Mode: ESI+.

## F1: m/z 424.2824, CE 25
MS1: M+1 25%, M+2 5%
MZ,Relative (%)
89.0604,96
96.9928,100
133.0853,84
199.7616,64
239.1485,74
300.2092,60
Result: Not annotated. Observed at 193 s.

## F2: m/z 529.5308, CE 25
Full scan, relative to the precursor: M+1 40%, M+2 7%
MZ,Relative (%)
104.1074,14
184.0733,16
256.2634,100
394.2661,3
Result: Unassigned. Observed at 197 s.

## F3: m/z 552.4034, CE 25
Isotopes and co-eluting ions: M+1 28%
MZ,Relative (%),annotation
86.0968,15,C5H12N+
104.1075,83,C5H14NO+
159.0892,11,
184.0735,100,C5H15NO4P+
383.7007,12,
512.0356,11,
534.3893,16,
552.3988,18,precursor
Result: Level 3: LPC 20:0 | C28H58NO7P | [M+H]+. The spectrum gives chain length, not branching or attachment site. Observed at 221 s.

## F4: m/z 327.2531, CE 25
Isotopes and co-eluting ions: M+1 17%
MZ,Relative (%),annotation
89.0603,33,
95.0863,36,C7H11+
97.1020,44,C7H13+
127.1123,62,C8H15O+
133.0866,36,
271.2281,34,C16H31O3+ (loss of C3H4O)
327.2528,100,precursor
Result: Ion formula C19H35O4+; adduct and structure open. (p = 1.00). Observed at 227 s.

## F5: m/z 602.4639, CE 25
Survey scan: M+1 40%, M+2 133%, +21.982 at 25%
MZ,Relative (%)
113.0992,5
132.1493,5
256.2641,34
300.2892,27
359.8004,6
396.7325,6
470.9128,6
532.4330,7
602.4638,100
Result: No annotation. Observed at 228 s.

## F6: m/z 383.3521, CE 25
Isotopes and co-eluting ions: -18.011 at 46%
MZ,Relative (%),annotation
81.0709,17,C6H9+
109.1015,100,C8H13+
171.1469,12,
237.2064,15,
304.9342,12,
328.2635,15,
Result: Ion formula C24H47O3+; adduct and structure open. (p = 0.95). Observed at 234 s.
Ranked candidates for C24H46O3 [M+H]+: CCCCCCCCCCCCCCCC(=O)OC(C)C1CCC(O)CC1 (in silico): 0.06 | 4-(oxolan-2-yl)butan-2-yl hexadecanoate, CCCCCCCCCCCCCCCC(=O)OC(C)CCC1CCCO1: 0.06 | other: 0.88

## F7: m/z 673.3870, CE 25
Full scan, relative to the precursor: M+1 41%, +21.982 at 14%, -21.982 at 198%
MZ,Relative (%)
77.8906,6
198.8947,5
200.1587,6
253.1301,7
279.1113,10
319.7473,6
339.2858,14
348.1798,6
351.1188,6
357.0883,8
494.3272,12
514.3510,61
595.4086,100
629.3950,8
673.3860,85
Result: Not annotated. Observed at 236 s.

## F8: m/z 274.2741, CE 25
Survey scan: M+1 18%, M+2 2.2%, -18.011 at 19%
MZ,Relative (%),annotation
75.9624,1,
90.9772,1,
106.0866,2,C4H12NO2+ (loss of C12H24)
256.2655,2,C16H34NO+ (loss of H2O)
274.2740,100,precursor
Result: Ion formula C16H36NO2+; adduct and structure open. (p = 0.97). Observed at 239 s.
Ranked candidates: Lauryldiethanolamine, CCCCCCCCCCCCN(CCO)CCO as [M+H]+: 0.11 | Methyl pentadecanoate, CCCCCCCCCCCCCCC(=O)OC as [M+NH4]+: 0.03 | other: 0.86

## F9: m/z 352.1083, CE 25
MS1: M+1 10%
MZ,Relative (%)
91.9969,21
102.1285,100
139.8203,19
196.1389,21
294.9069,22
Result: Unknown. Observed at 241 s.

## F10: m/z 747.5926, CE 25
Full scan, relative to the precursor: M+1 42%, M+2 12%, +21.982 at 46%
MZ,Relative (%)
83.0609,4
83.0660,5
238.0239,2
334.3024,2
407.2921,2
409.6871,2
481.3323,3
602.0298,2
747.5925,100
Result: No annotation. Observed at 244 s.

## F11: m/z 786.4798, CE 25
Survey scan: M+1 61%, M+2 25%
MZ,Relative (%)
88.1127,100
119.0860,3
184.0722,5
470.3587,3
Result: No annotation. Observed at 246 s.

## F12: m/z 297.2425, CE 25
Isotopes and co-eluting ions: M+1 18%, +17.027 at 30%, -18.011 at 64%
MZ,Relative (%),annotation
81.0706,20,C6H9+
90.9773,10,
92.1195,10,
95.0862,31,C7H11+
107.0859,17,C8H11+ (loss of C10H22O3)
109.1016,22,C8H13+ (loss of C10H20O3)
135.1169,20,C10H15+ (loss of C8H18O3)
141.1279,16,C9H17O+ (loss of C9H16O2)
146.9819,11,
169.1594,15,C11H21O+ (loss of C7H12O2)
243.2113,21,C18H27+ (loss of 3 H2O)
261.2213,22,
279.2323,100,C18H31O2+ (loss of H2O)
297.2400,16,
Result: Ion formula C18H33O3+; adduct and structure open. (p = 1.00). Observed at 249 s.

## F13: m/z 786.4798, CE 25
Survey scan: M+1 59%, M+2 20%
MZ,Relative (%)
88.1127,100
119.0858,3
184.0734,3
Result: Not annotated. Observed at 254 s.

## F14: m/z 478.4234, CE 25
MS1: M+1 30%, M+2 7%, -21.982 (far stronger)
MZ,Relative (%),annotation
94.0046,5,
138.0648,7,
192.9426,7,
200.2010,100,C12H26NO+
255.8652,8,
357.3673,6,
478.4237,98,precursor
Result: Ion formula C28H57NNaO3+; adduct and structure open. This ion alone may not settle the call. (p = 0.93). Observed at 265 s.

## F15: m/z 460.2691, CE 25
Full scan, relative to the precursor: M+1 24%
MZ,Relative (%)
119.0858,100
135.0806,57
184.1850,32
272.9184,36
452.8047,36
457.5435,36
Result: Unassigned. Observed at 267 s.

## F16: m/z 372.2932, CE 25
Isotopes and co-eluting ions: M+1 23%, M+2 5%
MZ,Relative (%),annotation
76.0224,9,C2H6NS+
80.1163,5,
81.0706,9,C6H9+
83.0863,7,C6H11+
87.0272,6,C4H7S+
95.0860,17,C7H11+
97.1020,13,C7H13+
101.0429,7,C5H9S+
109.1016,7,C8H13+
112.1273,6,
119.1198,6,
268.3005,23,C18H38N+ (loss of C3H4O2S)
283.2469,6,C18H35S+ (loss of C3H7NO2)
326.2870,14,
355.2666,12,
372.2932,100,precursor
Result: Ion C21H42NO2S+, likely [M+H]+ of C21H41NO2S; structure open. (p = 0.94). Observed at 270 s.
Ranked candidates for C21H41NO2S [M+H]+: CCCCCCCCCCCCCCCCCC1NC(C(=O)O)CS1 (in silico): 0.22 | other: 0.78

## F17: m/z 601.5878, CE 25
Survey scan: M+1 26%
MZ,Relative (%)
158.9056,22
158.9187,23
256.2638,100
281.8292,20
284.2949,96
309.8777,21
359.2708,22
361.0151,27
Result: Unassigned. Observed at 281 s.

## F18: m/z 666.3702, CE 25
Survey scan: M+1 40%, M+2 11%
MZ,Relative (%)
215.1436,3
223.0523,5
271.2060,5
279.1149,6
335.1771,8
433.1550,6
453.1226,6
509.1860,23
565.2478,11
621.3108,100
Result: Unassigned. Observed at 282 s.

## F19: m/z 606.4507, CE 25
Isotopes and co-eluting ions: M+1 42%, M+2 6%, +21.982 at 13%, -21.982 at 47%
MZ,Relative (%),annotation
104.1075,62,C5H14NO+
116.9972,6,
118.8938,6,
146.9453,8,
146.9584,8,
184.0736,100,C5H15NO4P+
233.8343,7,
252.9679,7,
485.0238,7,
574.1353,9,
606.4466,25,precursor
Result: [M+H]+ of LPC 24:1, C32H64NO7P (rule-based lipid annotation). Observed at 322 s.

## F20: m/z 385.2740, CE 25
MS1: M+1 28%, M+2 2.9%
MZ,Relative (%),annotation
78.0422,12,
79.0549,56,C6H7+
81.0705,51,C6H9+
91.0548,42,C7H7+
93.0704,50,C7H9+
95.0860,36,C7H11+
100.9513,13,
105.0705,30,C8H9+
107.0855,19,C8H11+
117.0708,18,C9H9+
119.0857,34,C9H11+
121.1014,11,C9H13+
131.0857,27,C10H11+
133.1012,18,C10H13+
166.8638,12,
181.0356,14,
219.8403,16,
266.8919,17,
316.8721,21,
371.9530,13,
385.2737,100,precursor
Result: Ion formula C25H37O3+; adduct and structure open. Possibly formed in the source. (p = 0.98). Observed at 323 s.

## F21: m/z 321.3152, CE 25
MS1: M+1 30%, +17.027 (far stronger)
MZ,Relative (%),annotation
81.0707,23,C6H9+
83.0862,27,C6H11+
85.1019,7,C6H13+
93.9520,4,
95.0859,22,C7H11+
97.1019,27,C7H13+
109.1016,19,C8H13+
111.1171,18,C8H15+
121.1015,10,C9H13+
123.1171,9,C9H15+ (loss of C13H26O)
125.1325,5,C9H17+ (loss of C13H24O)
135.1169,15,C10H15+ (loss of C12H26O)
149.1326,10,C11H17+ (loss of C11H24O)
163.1484,4,C12H19+ (loss of C10H22O)
227.8342,4,
254.9678,4,
303.3047,21,
321.3153,100,precursor
Result: Ion formula C22H41O+; adduct and structure open. Possibly formed in the source. (p = 1.00). Observed at 332 s.

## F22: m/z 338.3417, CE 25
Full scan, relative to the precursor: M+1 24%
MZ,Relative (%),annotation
81.0706,15,C6H9+
83.0863,27,C6H11+
85.1019,8,C6H13+
95.0861,18,C7H11+
97.0653,6,C6H9O+
97.1017,32,C7H13+
100.0763,9,C5H10NO+
109.1017,14,C8H13+
111.0808,8,C7H11O+
111.1172,16,C8H15+
114.0918,12,C6H12NO+
121.1015,12,C9H13+
123.1170,10,C9H15+
125.0963,8,C8H13O+
125.1326,7,C9H17+
128.1073,10,C7H14NO+
135.1169,14,C10H15+
149.1325,13,C11H17+ (loss of C11H27NO)
163.1485,7,C12H19+ (loss of C10H25NO)
303.3048,30,
321.3153,30,
338.3417,100,precursor
Result: Ion formula C22H44NO+; adduct and structure open. Possibly formed in the source. (p = 1.00). Observed at 334 s.

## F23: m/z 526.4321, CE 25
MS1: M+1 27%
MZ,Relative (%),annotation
80.0182,21,
89.0604,100,
133.0861,98,
137.8331,22,
177.1123,41,
327.2025,45,C14H31O8+ (loss of C13H29N)
379.4471,26,
409.8171,29,
457.3536,24,
Result: Ion C27H60NO8+, likely [M+NH4]+ of C27H56O8; structure open. (p = 0.94). Observed at 368 s.
Ranked candidates for C27H56O8 [M+NH4]+: CCCCCCCCCCCCCOCCOCCOCCOCCOCCOCCOCCO: 0.19 | CCCCCCCCCCCC(C)OCCOCCOCCOCCOCCOCCOCCO (in silico): 0.10 | other: 0.71

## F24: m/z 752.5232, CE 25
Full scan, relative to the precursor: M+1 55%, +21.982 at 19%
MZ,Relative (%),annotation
86.0968,4,C5H12N+
125.0000,3,
184.0735,100,C5H15NO4P+
580.6511,6,
Result: phosphatidylcholine; PC 34:5; C42H74NO8P; [M+H]+. Observed at 385 s.

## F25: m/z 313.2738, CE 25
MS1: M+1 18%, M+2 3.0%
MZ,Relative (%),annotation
83.0861,13,C6H11+
85.1018,27,C6H13+
95.0859,24,C7H11+
97.1021,7,C7H13+
109.1016,16,C8H13+
246.8805,7,
257.2461,6,
313.2740,100,precursor
Result: Ion formula C19H37O3+; adduct and structure open. (p = 1.00). Observed at 385 s.

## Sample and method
Species: Homo sapiens
Acquired on: Thermo Q Exactive Orbitrap
Sample metadata: medium: DMEM with 10% fetal bovine serum; material: renal cancer cells; method: positive ion mode; genotype: STBD1 knockdown (shSTBD1); extract: methanol-chloroform lipid extraction; strain: RCC4
Project: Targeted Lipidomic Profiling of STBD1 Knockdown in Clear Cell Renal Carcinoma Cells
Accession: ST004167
